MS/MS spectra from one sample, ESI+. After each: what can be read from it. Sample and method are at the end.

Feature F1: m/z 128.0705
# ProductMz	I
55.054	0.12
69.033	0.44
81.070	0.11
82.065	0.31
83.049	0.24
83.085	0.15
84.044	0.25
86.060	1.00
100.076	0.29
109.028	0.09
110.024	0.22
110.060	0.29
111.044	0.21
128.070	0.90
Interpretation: Composition C6H10NO2+; not identified further. (p = 1.00). RT 25 s.
Peaks:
- 55.054 = C4H7+ (loss of C2H3NO2)
- 69.033 = C4H5O+ (loss of C2H5NO)
- 82.065 = C5H8N+ (loss of CH2O2)
- 83.049 = C5H7O+ (loss of CH3NO)
- 84.044 = C4H6NO+ (loss of C2H4O)
- 86.060 = C4H8NO+ (loss of C2H2O)
- 100.076 = C5H10NO+ (loss of CO)
- 110.060 = C6H8NO+ (loss of H2O)
- 111.044 = C6H7O2+ (loss of NH3)
- 128.070 = precursor

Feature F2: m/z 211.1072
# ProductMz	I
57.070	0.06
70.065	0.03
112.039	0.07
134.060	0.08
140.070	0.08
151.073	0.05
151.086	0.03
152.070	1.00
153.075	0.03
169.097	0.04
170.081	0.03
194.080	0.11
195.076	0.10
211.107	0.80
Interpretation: Composition C10H15N2O3+; not identified further. (p = 1.00). RT 25 s.
Peaks:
- 57.070 = C4H9+
- 112.039 = C5H6NO2+ (loss of C5H9NO)
- 134.060 = C8H8NO+ (loss of C2H7NO2)
- 140.070 = C7H10NO2+ (loss of C3H5NO)
- 152.070 = C8H10NO2+ (loss of C2H5NO)
- 194.080 = C10H12NO3+ (loss of NH3)
- 195.076 = C9H11N2O3+ (loss of CH4)
- 211.107 = precursor
Chance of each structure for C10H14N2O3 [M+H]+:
- 14% CC(=O)NCc1c(CO)cnc(C)c1O
- 5% CC(=O)NCc1c(O)c(=O)cc(C)n1C
- 81% something else

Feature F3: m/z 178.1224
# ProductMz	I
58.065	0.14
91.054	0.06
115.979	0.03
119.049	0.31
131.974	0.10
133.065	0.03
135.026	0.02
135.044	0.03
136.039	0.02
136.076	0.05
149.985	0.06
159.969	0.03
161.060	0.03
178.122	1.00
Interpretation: Composition C11H16NO+; not identified further. (p = 0.99). RT 29 s.
Peaks:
- 58.065 = C3H8N+
- 91.054 = C7H7+ (loss of C4H9NO)
- 119.049 = C8H7O+ (loss of C3H9N)
- 133.065 = C9H9O+ (loss of C2H7N)
- 136.076 = C8H10NO+ (loss of C3H6)
- 178.122 = precursor
Chance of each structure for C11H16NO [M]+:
- 18% (2-formylphenyl)methyl-trimethylazanium, C[N+](C)(C)Cc1ccccc1C=O
- 5% trimethyl(phenacyl)azanium, C[N+](C)(C)CC(=O)c1ccccc1
- 5% (3-formylphenyl)methyl-trimethylazanium, C[N+](C)(C)Cc1cccc(C=O)c1
- 72% something else

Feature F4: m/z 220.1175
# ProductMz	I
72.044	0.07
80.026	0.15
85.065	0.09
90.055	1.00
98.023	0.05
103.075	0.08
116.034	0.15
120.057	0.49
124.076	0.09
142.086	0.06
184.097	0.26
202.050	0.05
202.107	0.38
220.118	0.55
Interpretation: C9H17NO5, [M+H]+: pantothenic acid or an isomer (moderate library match). CC(C)(CO)C(O)C(=O)NCCC(=O)O. Compound class: Organic oxygen compounds / Organooxygen compounds. RT 36 s.
Peaks:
- 72.044 = C3H6NO+
- 85.065 = C5H9O+
- 90.055 = C3H8NO2+
- 98.023 = C4H4NO2+
- 103.075 = C5H11O2+
- 116.034 = C4H6NO3+
- 124.076 = C7H10NO+ (loss of C2H8O4)
- 142.086 = C7H12NO2+ (loss of C2H6O3)
- 184.097 = C9H14NO3+ (loss of 2 H2O)
- 202.107 = C9H16NO4+ (loss of H2O)
- 220.118 = precursor

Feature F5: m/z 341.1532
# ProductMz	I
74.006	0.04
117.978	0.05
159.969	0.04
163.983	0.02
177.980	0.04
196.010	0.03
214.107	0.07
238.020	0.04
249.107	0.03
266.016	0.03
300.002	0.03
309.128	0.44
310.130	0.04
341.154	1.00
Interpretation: Unassigned. RT 39 s.

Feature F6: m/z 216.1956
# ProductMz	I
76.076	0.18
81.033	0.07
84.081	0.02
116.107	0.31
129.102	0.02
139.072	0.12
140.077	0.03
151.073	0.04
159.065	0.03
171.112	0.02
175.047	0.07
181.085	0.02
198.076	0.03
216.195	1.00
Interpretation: Ion C12H26NO2+, likely [M+H]+ of C12H25NO2; structure open. (p = 0.91). RT 39 s.
Peaks:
- 76.076 = C3H10NO+
- 81.033 = C5H5O+
- 84.081 = C5H10N+
- 116.107 = C6H14NO+
- 216.195 = precursor

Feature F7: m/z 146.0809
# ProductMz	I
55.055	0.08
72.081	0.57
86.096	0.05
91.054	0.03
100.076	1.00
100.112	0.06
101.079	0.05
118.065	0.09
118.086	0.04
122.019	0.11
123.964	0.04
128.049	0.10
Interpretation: Ion C6H12NO3+, likely [M+H]+ of C6H11NO3; structure open. Class: Carboxylic acids and derivatives. (p = 0.96). RT 41 s.
Peaks:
- 55.055 = C4H7+ (loss of C2H5NO3)
- 72.081 = C4H10N+ (loss of C2H2O3)
- 100.076 = C5H10NO+ (loss of CH2O2)
Chance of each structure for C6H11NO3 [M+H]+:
- 48% 2-formamido-3-methylbutanoic acid, CC(C)C(NC=O)C(=O)O
- 52% something else

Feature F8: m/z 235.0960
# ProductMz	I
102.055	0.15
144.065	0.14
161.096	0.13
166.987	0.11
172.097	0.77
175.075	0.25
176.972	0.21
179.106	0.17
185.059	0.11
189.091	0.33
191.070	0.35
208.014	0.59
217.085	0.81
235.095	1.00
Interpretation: Ion C13H15O4+, likely [M+H]+ of C13H14O4; structure open. (p = 0.92). RT 43 s.
Peaks:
- 161.096 = C11H13O+ (loss of C2H2O3)
- 175.075 = C11H11O2+ (loss of C2H4O2)
- 179.106 = C11H15O2+ (loss of C2O2)
- 185.059 = C12H9O2+ (loss of CH6O2)
- 189.091 = C12H13O2+ (loss of CH2O2)
- 191.070 = C11H11O3+ (loss of C2H4O)
- 217.085 = C13H13O3+ (loss of H2O)
- 235.095 = precursor

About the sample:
Species: Alternaria
Acquired on: Q Exactive
Sample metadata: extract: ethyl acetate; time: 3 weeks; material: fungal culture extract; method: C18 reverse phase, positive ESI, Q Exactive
Dataset: Chemical and Genetic Fungal Diversity
Tags: LCMS, ALTERNARIA
